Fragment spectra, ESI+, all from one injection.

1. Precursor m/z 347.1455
[185.0928, 11] [C8H13N2O3+]  [186.0999, 21]  [187.0849, 6]  [195.0768, 6] [C9H11N2O3+]  [197.0923, 11] [C9H13N2O3+]  [199.1083, 10] [C9H15N2O3+]
[200.1153, 32]  [209.0925, 7] [C10H13N2O3+]  [227.1028, 10] [C10H15N2O4+]  [243.0974, 11] [C10H15N2O5+]  [244.1053, 10] [C10H16N2O5+•]  [244.1421, 13]
[287.0871, 8] [C11H15N2O7+ loss of C3H8O]  [288.0948, 7]  [288.1313, 9] [C12H20N2O6+•]  [303.1192, 59] [C12H19N2O7+ loss of C2H4O]  [304.1220, 7]  [347.1455, 100] [C14H23N2O8+ (precursor)]
Identity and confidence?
Level 3: C14H22N2O8 | [M+H]+ | Porphyra-334 or isomer | COC1=C(NC(C(=O)O)C(C)O)CC(O)(CO)CC1=NCC(=O)O. RT 0.3 min.

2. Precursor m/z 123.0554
[78.0346, 35] [C5H4N+ loss of CH3NO]  [79.0415, 10]  [80.0504, 100] [C5H6N+ loss of HNCO]  [81.0529, 8]  [95.0585, 5]  [96.0445, 36] [C5H6NO+ loss of HCN]
[97.0486, 5]  [105.0442, 11] [C6H5N2+ loss of H2O]  [123.0552, 98] [C6H7N2O+ (precursor)]
What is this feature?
Ion formula C6H7N2O+; adduct and structure open. Likely class: Pyridines and derivatives. RT 0.4 min.

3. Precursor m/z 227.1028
[108.0448, 12] [C6H6NO+]  [123.0560, 32] [C6H7N2O+]  [125.0717, 9] [C6H9N2O+]  [135.0553, 26] [C7H7N2O+ loss of C3H8O3]  [136.0630, 75] [C7H8N2O+•]  [137.0700, 22] [C7H9N2O+ loss of C3H6O3]
[138.0780, 11] [C7H10N2O+•]  [148.0641, 19] [C8H8N2O+•]  [149.0712, 98] [C8H9N2O+ loss of C2H6O3]  [150.0788, 100] [C8H10N2O+•]  [151.0864, 45] [C8H11N2O+ loss of C2H4O3]  [153.0658, 26] [C7H9N2O2+ loss of C3H6O2]
[163.0870, 71] [C9H11N2O+ loss of CH2O2 + H2O]  [165.0668, 24] [C8H9N2O2+ loss of C2H6O2]  [166.0738, 70] [C8H10N2O2+•]  [181.0965, 11] [C9H13N2O2+ loss of CH2O2]  [194.0690, 17] [C9H10N2O3+•]  [209.0922, 25] [C10H13N2O3+ loss of H2O]
Best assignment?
Ion C10H15N2O4+, likely [M+H]+ of C10H14N2O4; structure open. RT 0.4 min.

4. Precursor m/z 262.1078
[134.0568, 5]  [135.0442, 9] [C8H7O2+]  [146.0601, 14] [C9H8NO+]  [153.0710, 10] [C12H9+]  [154.0688, 4]  [162.0548, 100] [C9H8NO2+]
[163.0601, 17]  [164.0725, 6]  [181.0655, 11] [C13H9O+ loss of CH7NO3]  [187.0787, 11]  [188.0712, 4] [C11H10NO2+ loss of C3H6O2]  [200.0708, 11] [C12H10NO2+ loss of C2H6O2]
[201.0815, 6]  [202.0856, 9] [C12H12NO2+ loss of C2H4O2]  [226.0853, 6] [C14H12NO2+ loss of 2 H2O]  [227.0688, 12] [C14H11O3+ loss of H2O + NH3]  [244.0980, 6] [C14H14NO3+ loss of H2O]  [260.1157, 5]
Identity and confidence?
Ion formula C14H16NO4+; adduct and structure open. RT 0.5 min.

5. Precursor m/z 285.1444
[138.0550, 16] [C7H8NO2+]  [149.0717, 6]  [179.0817, 7] [C9H11N2O2+]  [193.0611, 5]  [195.0769, 12]  [195.1102, 8]
[196.1091, 5]  [197.0921, 100] [C9H13N2O3+ loss of C4H8O2]  [198.0973, 10]  [201.0524, 7]  [223.0753, 6]  [224.1168, 6]
[226.1318, 23] [C11H18N2O3+•]  [239.1017, 9] [C11H15N2O4+ loss of C2H6O]  [241.0812, 64] [C10H13N2O5+ loss of C3H8]  [242.0837, 11]  [270.1203, 25] [C12H18N2O5+•]  [285.1451, 69] [C13H21N2O5+ (precursor)]
Best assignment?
C13H20N2O5, [M+H]+: Palythene or an isomer (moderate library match). CC=CNC1=C(OC)C(=NCC(=O)O)CC(O)(CO)C1 Ambiguous: CCC=NC1=C(OC)C(=NCC(=O)O)CC(O)(CO)C1 fits too. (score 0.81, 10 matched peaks). RT 0.5 min.

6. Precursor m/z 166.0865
[77.0394, 5]  [79.0561, 3]  [91.0542, 7] [C7H7+ benzyl/tropylium]  [93.0696, 6] [C7H9+ from *Cc1ccccc1]  [103.0547, 77] [C8H7+ loss of CH5NO2]  [104.0579, 7]
[105.0455, 10]  [118.0662, 3] [C8H8N+ loss of CH4O2]  [120.0809, 100] [C8H10N+ phenylalanine immonium]  [121.0850, 12]
Which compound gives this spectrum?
Phenylalanine, C9H11NO2, [M+H]+, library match (level 2). SMILES NC(Cc1ccccc1)C(=O)O. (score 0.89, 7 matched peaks). RT 0.6 min.

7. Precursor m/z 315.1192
[149.0629, 23]  [161.0712, 12] [C9H9N2O+]  [165.0669, 14] [C8H9N2O2+]  [173.0707, 14] [C10H9N2O+]  [174.0795, 14] [C10H10N2O+•]  [175.0858, 20] [C10H11N2O+]
[181.0614, 21] [C8H9N2O3+]  [191.0817, 20] [C10H11N2O2+]  [193.0987, 14]  [196.0842, 11] [C9H12N2O3+•]  [211.0707, 27] [C9H11N2O4+]  [219.0767, 36] [C11H11N2O3+ loss of C2H8O4]
[220.0799, 11]  [237.0858, 15] [C11H13N2O4+ loss of C2H6O3]  [239.1046, 24]  [251.1038, 18] [C12H15N2O4+ loss of CH2O2 + H2O]  [265.0831, 100] [C12H13N2O5+ loss of CH6O2]  [266.0829, 13]
Which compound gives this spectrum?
Ion C13H19N2O7+, likely [M+H]+ of C13H18N2O7; structure open. Likely class: Carboxylic acids and derivatives. RT 1.1 min.

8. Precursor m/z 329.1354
[137.0711, 19] [C7H9N2O+]  [149.0699, 37] [C8H9N2O+]  [150.0794, 20] [C8H10N2O+•]  [161.0712, 40] [C9H9N2O+]  [176.0947, 30] [C10H12N2O+•]  [177.1013, 24] [C10H13N2O+]
[181.0621, 20] [C8H9N2O3+]  [187.0871, 25] [C11H11N2O+]  [189.1022, 26] [C11H13N2O+]  [205.0970, 27] [C11H13N2O2+]  [207.0772, 45] [C10H11N2O3+]  [211.0720, 57] [C9H11N2O4+]
[226.0951, 27] [C10H14N2O4+•]  [233.0919, 56] [C12H13N2O3+ loss of C2H8O4]  [235.1090, 24] [C12H15N2O3+ loss of C2H6O4]  [253.1169, 23] [C12H17N2O4+ loss of C2H4O3]  [265.1203, 23]  [279.0976, 100] [C13H15N2O5+ loss of CH6O2]
Identity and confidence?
Ion C14H21N2O7+, likely [M+H]+ of C14H20N2O7; structure open. RT 2.8 min.
Structure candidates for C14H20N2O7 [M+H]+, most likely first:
CC=C(NC1=C(OC)C(=NCC(=O)O)CC(O)(CO)C1)C(=O)O, p=0.21
COC1=C(NC(C(=O)O)C(C)O)C=C(CO)CC1=NCC(=O)O (in silico), p=0.07
other, p=0.72

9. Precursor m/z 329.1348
[149.0714, 30] [C8H9N2O+]  [150.0783, 26] [C8H10N2O+•]  [161.0726, 30]  [176.0943, 38] [C10H12N2O+•]  [181.0604, 24] [C8H9N2O3+]  [187.0865, 28] [C11H11N2O+]
[189.1026, 33] [C11H13N2O+]  [195.0759, 21] [C9H11N2O3+]  [205.0971, 27] [C11H13N2O2+]  [207.0768, 36] [C10H11N2O3+]  [207.1128, 20] [C11H15N2O2+]  [211.0712, 73] [C9H11N2O4+]
[226.0952, 22] [C10H14N2O4+•]  [233.0924, 72] [C12H13N2O3+ loss of C2H8O4]  [235.1072, 24] [C12H15N2O3+ loss of C2H6O4]  [253.1189, 30] [C12H17N2O4+ loss of C2H4O3]  [265.1187, 20] [C13H17N2O4+ loss of CH2O2 + H2O]  [279.0976, 100] [C13H15N2O5+ loss of CH6O2]
What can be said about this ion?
Ion C14H21N2O7+, likely [M+H]+ of C14H20N2O7; structure open. RT 2.8 min.
Structure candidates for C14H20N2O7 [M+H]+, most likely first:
CC=C(NC1=C(OC)C(=NCC(=O)O)CC(O)(CO)C1)C(=O)O, p=0.21
COC1=C(NC(C(=O)O)C(C)O)C=C(CO)CC1=NCC(=O)O (in silico), p=0.07
other, p=0.72

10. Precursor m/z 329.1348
[149.0710, 36] [C8H9N2O+]  [150.0789, 27] [C8H10N2O+•]  [161.0720, 36] [C9H9N2O+]  [165.0663, 23] [C8H9N2O2+]  [176.0944, 42] [C10H12N2O+•]  [181.0613, 29] [C8H9N2O3+]
[187.0867, 36] [C11H11N2O+]  [189.1028, 32] [C11H13N2O+]  [195.0765, 27] [C9H11N2O3+]  [196.0842, 20] [C9H12N2O3+•]  [205.0972, 31] [C11H13N2O2+]  [207.0767, 43] [C10H11N2O3+]
[211.0717, 84] [C9H11N2O4+]  [226.0944, 20] [C10H14N2O4+•]  [233.0928, 76] [C12H13N2O3+ loss of C2H8O4]  [235.1080, 26] [C12H15N2O3+ loss of C2H6O4]  [253.1195, 27] [C12H17N2O4+ loss of C2H4O3]  [279.0977, 100] [C13H15N2O5+ loss of CH6O2]
What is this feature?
Ion C14H21N2O7+, likely [M+H]+ of C14H20N2O7; structure open. RT 2.8 min.
Structure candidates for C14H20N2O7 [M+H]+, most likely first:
CC=C(NC1=C(OC)C(=NCC(=O)O)CC(O)(CO)C1)C(=O)O, p=0.21
COC1=C(NC(C(=O)O)C(C)O)C=C(CO)CC1=NCC(=O)O (in silico), p=0.07
other, p=0.72

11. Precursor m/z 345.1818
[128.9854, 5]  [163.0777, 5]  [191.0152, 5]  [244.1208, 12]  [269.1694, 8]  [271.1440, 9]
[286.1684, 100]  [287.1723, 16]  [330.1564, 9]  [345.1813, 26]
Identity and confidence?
No annotation. RT 3.8 min.

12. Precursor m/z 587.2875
[285.1239, 7] [C16H17N2O3+]  [286.1308, 5]  [297.1241, 4]  [302.1383, 4] [C17H20NO4+]  [392.1975, 7] [C23H26N3O3+]  [436.1786, 3]
[450.2007, 58] [C25H28N3O5+]  [451.2061, 18]  [464.2158, 100] [C26H30N3O5+]  [465.2226, 57] [C26H31N3O5+•]  [466.2258, 12]  [467.2314, 3]
[587.2859, 13] [C33H39N4O6+ (precursor)]
Which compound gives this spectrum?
Ion C33H39N4O6+, likely [M+H]+ of C33H38N4O6; structure open. Likely class: Tetrapyrroles and derivatives. RT 5.1 min.
Structure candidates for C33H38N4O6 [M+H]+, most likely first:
C=CC1=C(C)C(Cc2[nH]c(C=c3[nH]c(=CC4=NC(=O)C(C)C4=CC)c(C)c3CCC(=O)O)c(CCC(=O)O)c2C)NC1=O, p=0.30
other, p=0.70

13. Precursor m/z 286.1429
[115.0537, 19] [C9H7+]  [135.0441, 28] [C8H7O2+]  [143.0492, 20] [C10H7O+]  [159.0469, 4]  [171.0433, 16] [C11H7O2+]  [173.0594, 8] [C11H9O2+ from *C=CC=Cc1ccc2c(c1)OCO2]
[201.0541, 100] [C12H9O3+ from *C(=O)C=CC=Cc1ccc2c(c1)OCO2]  [202.0580, 9]  [286.1420, 16] [C17H20NO3+ (precursor)]
Identity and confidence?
Neutral formula C17H19NO3 ([M+H]+); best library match Piperine, SMILES O=C(C=CC=Cc1ccc2c(c1)OCO2)N1CCCCC1. No standard was run, so an isomer is possible. Class: Alkaloids and derivatives. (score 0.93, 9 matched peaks). RT 6.0 min.

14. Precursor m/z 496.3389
[86.0968, 6] [C5H12N+]  [104.1070, 22] [C5H14NO+]  [124.9988, 9] [C2H6O4P+]  [184.0727, 100] [C5H15NO4P+]  [185.0756, 8]  [258.1085, 3]
[313.2735, 7] [C19H37O3+]  [478.3268, 4] [C24H49NO6P+ loss of H2O]  [496.3412, 14] [C24H51NO7P+ (precursor)]
What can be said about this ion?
Fragments are those of a lysophosphatidylcholine. Mass fits LPC 16:0, C24H50NO7P, as [M+H]+. The spectrum gives chain length, not branching or attachment site. RT 7.0 min.

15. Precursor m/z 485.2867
[95.0866, 4]  [98.9815, 5]  [109.1039, 4]  [155.0084, 11]  [173.0209, 5] [C3H10O6P+]  [247.0586, 4]
[313.2742, 100] [C19H37O3+]  [314.2748, 17]
Identity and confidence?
[M+H]+ of LPG 16:0, C22H45O9P; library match, given at the level the spectrum supports. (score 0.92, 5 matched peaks). RT 7.1 min.

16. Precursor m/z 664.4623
[89.0602, 29] [C4H9O2+]  [121.0636, 18] [C8H9O+]  [133.0859, 91] [C6H13O3+]  [147.0802, 15] [C10H11O+]  [165.0908, 26] [C10H13O2+]  [177.1125, 40] [C8H17O4+]
[209.1162, 12] [C12H17O3+]  [221.1385, 11] [C10H21O5+]  [233.1893, 71] [C16H25O+]  [234.1947, 12]  [259.2059, 11] [C18H27O+]  [277.2153, 100] [C18H29O2+]
[278.2186, 22]  [321.2412, 16] [C20H33O3+]  [535.3080, 10] [C26H47O11+]  [647.4347, 32] [C34H63O11+ loss of NH3]  [648.4365, 16]  [664.4584, 42] [C34H66NO11+ (precursor)]
Annotation?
Ion C34H66NO11+, likely [M+NH4]+ of C34H62O11; structure open. RT 7.2 min.
Structure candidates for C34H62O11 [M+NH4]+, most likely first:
Oxtoxynol-10, CC(C)(C)CC(C)(C)c1ccc(OCCOCCOCCOCCOCCOCCOCCOCCOCCOCCO)cc1, p=0.47
CCCCCCCCc1ccc(OCCOCCOCCOCCOCCOCCOCCOCCOCCOCCO)cc1, p=0.09
CCCCCC(C)(C)c1ccc(OCCOCCOCCOCCOCCOCCOCCOCCOCCOCCO)cc1, p=0.03
other, p=0.41

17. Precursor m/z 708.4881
[89.0593, 25] [C4H9O2+]  [121.0656, 16] [C8H9O+]  [133.0855, 65] [C6H13O3+]  [147.0803, 16] [C10H11O+]  [165.0904, 22] [C10H13O2+]  [177.1126, 36] [C8H17O4+]
[191.1059, 8] [C12H15O2+]  [209.1183, 17] [C12H17O3+]  [221.1372, 8] [C10H21O5+]  [233.1885, 65] [C16H25O+]  [242.2831, 20] [C16H36N+]  [259.2018, 11]
[277.2164, 100] [C18H29O2+]  [278.2179, 13]  [321.2404, 14] [C20H33O3+]  [691.4582, 25] [C36H67O12+ loss of NH3]  [692.4653, 13]  [708.4862, 53] [C36H70NO12+ (precursor)]
What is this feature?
Ion formula C36H70NO12+; adduct and structure open. RT 7.3 min.

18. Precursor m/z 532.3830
[89.0602, 25]  [121.0652, 45] [C8H9O+]  [122.0688, 7]  [133.0850, 68]  [147.0797, 17] [C10H11O+]  [149.0955, 7] [C10H13O+]
[165.0912, 30] [C10H13O2+]  [177.1122, 22]  [209.1188, 24] [C15H15N+•]  [233.1899, 100] [C16H25O+]  [234.1928, 17]  [277.2161, 83] [C18H29O2+]
[278.2218, 16]  [321.2409, 9]  [403.2330, 31] [C20H35O8+]  [404.2303, 8] [C19H34NO8+]  [515.3605, 24] [C28H51O8+ loss of NH3]  [532.3845, 14] [C28H54NO8+ (precursor)]
Best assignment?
Ion formula C28H54NO8+; adduct and structure open. Likely class: Benzene and substituted derivatives. RT 7.3 min.

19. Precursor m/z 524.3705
[104.1065, 24] [C5H14NO+]  [124.9985, 7]  [184.0735, 100] [C5H15NO4P+]  [258.1132, 4]  [341.3087, 9]  [522.5943, 16]
[524.3726, 15] [C26H55NO7P+ (precursor)]
What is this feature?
Level 3: LPC 18:0 | C26H54NO7P | [M+H]+. RT 7.7 min.

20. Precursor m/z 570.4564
[89.0598, 56] [C4H9O2+]  [133.0641, 10] [C9H9O+]  [133.0859, 100] [C6H13O3+]  [134.0872, 6]  [177.1142, 42] [C11H15NO+•]  [221.1360, 11]
[327.2066, 10]  [371.2250, 60] [C16H35O9+]  [372.2279, 8]
What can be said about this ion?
Ion formula C29H64NO9+; adduct and structure open. RT 8.1 min.

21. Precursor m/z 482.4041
[89.0599, 57]  [133.0856, 100]  [135.0028, 10]  [177.1128, 11]  [195.1178, 15]  [283.1738, 57] [C12H27O7+]
[284.1754, 9]  [480.5461, 31]
Best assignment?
Ion C25H56NO7+, likely [M+NH4]+ of C25H52O7; structure open. Likely class: Organooxygen compounds. RT 8.2 min.
Structure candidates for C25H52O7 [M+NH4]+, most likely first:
CCCCCCCCCCCCCOCCOCCOCCOCCOCCOCCO, p=0.28
CCCCCCCCCCCC(C)OCCOCCOCCOCCOCCOCCO (in silico), p=0.06
other, p=0.66

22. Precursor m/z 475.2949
[147.1152, 4]  [251.0459, 73] [C12H12O4P+]  [252.0519, 12]  [307.1084, 100] [C16H20O4P+]  [308.1090, 16]  [363.1702, 90] [C20H28O4P+]
[364.1755, 23]  [381.1825, 4]  [419.2324, 7] [C24H36O4P+ loss of C4H8]
Best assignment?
Ion C28H44O4P+, likely [M+H]+ of C28H43O4P; structure open. Likely class: Organic phosphoric acids and derivatives. RT 8.3 min.
Structure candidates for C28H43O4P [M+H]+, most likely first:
bis(2,4-ditert-butylphenyl) hydrogen phosphate, CC(C)(C)c1ccc(OP(=O)(O)Oc2ccc(C(C)(C)C)cc2C(C)(C)C)c(C(C)(C)C)c1, p=0.30
bis(2,6-ditert-butylphenyl) hydrogen phosphate, CC(C)(C)c1cccc(C(C)(C)C)c1OP(=O)(O)Oc1c(C(C)(C)C)cccc1C(C)(C)C, p=0.07
CC(C)(C)CC(C)(C)c1ccc(OP(=O)(O)Oc2ccc(C(C)(C)CC(C)(C)C)cc2)cc1, p=0.04
bis(3,5-ditert-butylphenyl) hydrogen phosphate, CC(C)(C)c1cc(OP(=O)(O)Oc2cc(C(C)(C)C)cc(C(C)(C)C)c2)cc(C(C)(C)C)c1, p=0.03
other, p=0.56

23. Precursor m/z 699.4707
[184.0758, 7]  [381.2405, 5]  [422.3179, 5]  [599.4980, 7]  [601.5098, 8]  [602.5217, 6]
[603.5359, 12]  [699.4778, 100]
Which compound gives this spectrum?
No confident match or formula. RT 9.5 min.

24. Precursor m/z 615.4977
[135.1184, 3]  [145.1015, 3]  [159.1168, 3]  [173.1322, 3]  [175.1478, 4]  [187.1469, 5] [C14H19+]
[201.1636, 11] [C15H21+]  [239.2367, 4] [C16H31O+]  [257.2450, 5]  [267.2106, 16] [C20H27+]  [285.2211, 23] [C20H29O+]  [286.2236, 6]
[313.2737, 100] [C19H37O3+]  [314.2769, 20]  [359.2572, 11] [C23H35O3+]  [615.4966, 8] [C39H67O5+ (precursor)]
What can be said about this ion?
Ion C39H67O5+, likely [M+H]+ of C39H66O5; structure open. Likely class: Glycerolipids. RT 10.1 min.

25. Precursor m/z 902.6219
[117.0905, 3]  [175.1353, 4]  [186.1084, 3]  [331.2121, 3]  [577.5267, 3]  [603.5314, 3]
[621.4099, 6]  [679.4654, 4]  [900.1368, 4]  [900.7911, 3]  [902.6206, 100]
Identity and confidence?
No confident match or formula. RT 11.0 min.

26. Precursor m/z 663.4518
[383.1390, 8] [C22H24O4P+]  [439.2038, 31] [C26H32O4P+]  [440.2032, 10]  [495.2652, 100] [C30H40O4P+]  [496.2699, 40]  [497.2717, 4]
[551.3280, 86] [C34H48O4P+]  [552.3320, 35]  [553.3373, 4]  [607.3895, 50] [C38H56O4P+ loss of C4H8]  [608.3938, 26]  [609.4008, 6]
[663.4520, 30] [C42H64O4P+ (precursor)]
Identity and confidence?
Level 2: Tris(2,4-di-tert-butylphenyl)phosphate | C42H63O4P | [M+H]+ | CC(C)(C)c1ccc(OP(=O)(Oc2ccc(C(C)(C)C)cc2C(C)(C)C)Oc2ccc(C(C)(C)C)cc2C(C)(C)C)c(C(C)(C)C)c1 Regioisomers cannot be ruled out by MS2. Compound class: Organic acids and derivatives > Organic phosphoric acids and derivatives. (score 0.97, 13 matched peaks). RT 11.8 min.

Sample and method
Source given for the study: food metagenome
Mass spectrometer: maXis
Sample: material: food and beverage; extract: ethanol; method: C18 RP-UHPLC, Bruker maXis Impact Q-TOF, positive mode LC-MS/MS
Study: Global Foodomics dataset 3500
Keywords: food
Accession: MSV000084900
